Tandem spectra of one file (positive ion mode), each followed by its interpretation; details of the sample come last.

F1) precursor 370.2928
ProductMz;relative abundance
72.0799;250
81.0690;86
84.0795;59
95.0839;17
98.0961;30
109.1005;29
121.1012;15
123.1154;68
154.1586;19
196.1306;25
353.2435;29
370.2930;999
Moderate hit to Methyl 1,2,2,6,6-pentamethyl-4-piperidinyl sebacate, COC(=O)CCCCCCCCC(=O)OC1CC(C)(C)N(C)C(C)(C)C1; C21H39NO4 as [M+H]+. The formula is firmer than the structure. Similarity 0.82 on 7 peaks. Retention time: 462 s.
Assigned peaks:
- m/z 370.2930 precursor
- m/z 154.1586 C10H20N+
- m/z 123.1154 C9H15+
- m/z 121.1012 C9H13+
- m/z 98.0961 C6H12N+
- m/z 81.0690 C6H9+
- m/z 72.0799 C4H10N+

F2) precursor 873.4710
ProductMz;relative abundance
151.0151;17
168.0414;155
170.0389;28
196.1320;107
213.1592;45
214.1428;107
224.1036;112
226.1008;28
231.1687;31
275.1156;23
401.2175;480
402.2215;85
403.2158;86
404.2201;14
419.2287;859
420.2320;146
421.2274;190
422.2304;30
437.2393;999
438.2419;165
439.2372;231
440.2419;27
Unassigned. Retention time: 463 s.

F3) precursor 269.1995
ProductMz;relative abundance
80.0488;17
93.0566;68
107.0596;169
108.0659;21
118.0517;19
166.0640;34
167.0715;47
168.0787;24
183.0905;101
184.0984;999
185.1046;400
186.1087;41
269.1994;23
[M+H]+ of C18H24N2: 6PPD, CC(C)CC(C)Nc1ccc(Nc2ccccc2)cc1. Retention time: 464 s.
Assigned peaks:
- m/z 269.1994 precursor
- m/z 184.0984 C12H12N2+•
- m/z 183.0905 C12H11N2+ loss of C6H14
- m/z 107.0596 C6H7N2+
Ranked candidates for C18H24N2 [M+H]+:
- 6PPD, CC(C)CC(C)Nc1ccc(Nc2ccccc2)cc1 96%
- not listed 4%

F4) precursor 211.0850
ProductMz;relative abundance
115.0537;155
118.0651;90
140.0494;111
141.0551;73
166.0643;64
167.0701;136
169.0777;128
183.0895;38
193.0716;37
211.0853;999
Likely formula C13H10N2O ([M+H]+, ion C13H11N2O+). Retention time: 465 s.
Assigned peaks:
- m/z 211.0853 precursor
- m/z 166.0643 C12H8N+ loss of CH3NO
- m/z 140.0494 C10H6N+ loss of C3H5NO
- m/z 118.0651 C8H8N+ loss of C5H3NO
- m/z 115.0537 C9H7+ loss of C4H4N2O
Ranked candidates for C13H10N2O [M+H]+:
- 3-(1H-pyrrol-2-ylmethylidene)-1H-indol-2-one, O=C1Nc2ccccc2C1=Cc1ccc[nH]1 20%
- 1-acetyl beta carboline, CC(=O)c1nccc2c1[nH]c1ccccc12 5%
- not listed 75%

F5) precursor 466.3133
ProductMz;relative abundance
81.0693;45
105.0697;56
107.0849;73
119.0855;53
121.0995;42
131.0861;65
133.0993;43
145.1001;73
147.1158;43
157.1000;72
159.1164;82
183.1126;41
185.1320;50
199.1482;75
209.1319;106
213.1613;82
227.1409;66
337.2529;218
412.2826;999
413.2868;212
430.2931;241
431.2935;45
[M+H]+ of glycocholic acid (C26H43NO6); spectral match. CC(CCC(=O)NCC(=O)O)C1CCC2C3C(O)CC4CC(O)CCC4(C)C3CC(O)C12C. Compound class: Steroids and steroid derivatives. Retention time: 466 s.
Assigned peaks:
- m/z 430.2931 C26H40NO4+ loss of 2 H2O
- m/z 412.2826 C26H38NO3+ loss of 3 H2O
- m/z 337.2529 C24H33O+
- m/z 227.1409 C16H19O+
- m/z 209.1319 C16H17+
- m/z 199.1482 C15H19+
- m/z 185.1320 C14H17+
- m/z 159.1164 C12H15+
- m/z 157.1000 C12H13+
- m/z 147.1158 C11H15+
- m/z 145.1001 C11H13+
- m/z 119.0855 C9H11+
- m/z 107.0849 C8H11+
- m/z 105.0697 C8H9+
- m/z 81.0693 C6H9+

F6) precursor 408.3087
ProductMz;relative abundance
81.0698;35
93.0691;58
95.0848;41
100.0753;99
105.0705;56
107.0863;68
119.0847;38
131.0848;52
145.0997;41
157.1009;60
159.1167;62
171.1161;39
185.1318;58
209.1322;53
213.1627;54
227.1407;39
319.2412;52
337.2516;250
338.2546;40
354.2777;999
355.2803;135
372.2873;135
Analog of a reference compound (CC(CCC(=O)OCCN)C1CCC2C3C(O)CC4CC(O)CCC4(C)C3CC(O)C12C); mass difference -44.0262, -C2H4O. Formula C24H41NO4, [M+H]+. Treat the relationship as a lead only. Retention time: 468 s.
Assigned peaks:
- m/z 372.2873 C24H38NO2+ loss of 2 H2O
- m/z 354.2777 C24H36NO+ loss of 3 H2O
- m/z 337.2516 C24H33O+ loss of H9NO3
- m/z 319.2412 C24H31+ loss of H11NO4
- m/z 213.1627 C16H21+
- m/z 209.1322 C16H17+
- m/z 185.1318 C14H17+
- m/z 171.1161 C13H15+
- m/z 159.1167 C12H15+
- m/z 157.1009 C12H13+
- m/z 131.0848 C10H11+
- m/z 119.0847 C9H11+
- m/z 100.0753 C5H10NO+
- m/z 95.0848 C7H11+
- m/z 93.0691 C7H9+

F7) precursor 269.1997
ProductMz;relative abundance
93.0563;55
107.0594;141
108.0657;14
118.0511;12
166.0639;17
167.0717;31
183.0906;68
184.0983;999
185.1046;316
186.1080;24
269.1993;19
[M+H]+ of C18H24N2: 6PPD, CC(C)CC(C)Nc1ccc(Nc2ccccc2)cc1. Likely class: Organonitrogen compounds. Retention time: 468 s.
Assigned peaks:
- m/z 269.1993 precursor
- m/z 184.0983 C12H12N2+•
- m/z 183.0906 C12H11N2+ loss of C6H14
- m/z 107.0594 C6H7N2+
Ranked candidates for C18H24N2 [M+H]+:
- 6PPD, CC(C)CC(C)Nc1ccc(Nc2ccccc2)cc1 96%
- not listed 4%

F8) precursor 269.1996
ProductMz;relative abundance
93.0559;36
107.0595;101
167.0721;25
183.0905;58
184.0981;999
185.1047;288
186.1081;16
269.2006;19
[M+H]+ of C18H24N2: 6PPD, CC(C)CC(C)Nc1ccc(Nc2ccccc2)cc1. Likely class: Organonitrogen compounds. Retention time: 470 s.
Assigned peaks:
- m/z 269.2006 precursor
- m/z 184.0981 C12H12N2+•
- m/z 183.0905 C12H11N2+ loss of C6H14
- m/z 107.0595 C6H7N2+
Ranked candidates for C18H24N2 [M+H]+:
- 6PPD, CC(C)CC(C)Nc1ccc(Nc2ccccc2)cc1 96%
- not listed 4%

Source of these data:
Organism or sample type: Streptomyces sp. BRA-346
MS platform: ESI-qQTOF Impact II
Run details: method: positive mode UPLC-MS/MS; treatment: no elicitor; extract: ethyl acetate crude extract
Dataset: Streptomyces sp. BRA-346 ChemicalElicitation Sup
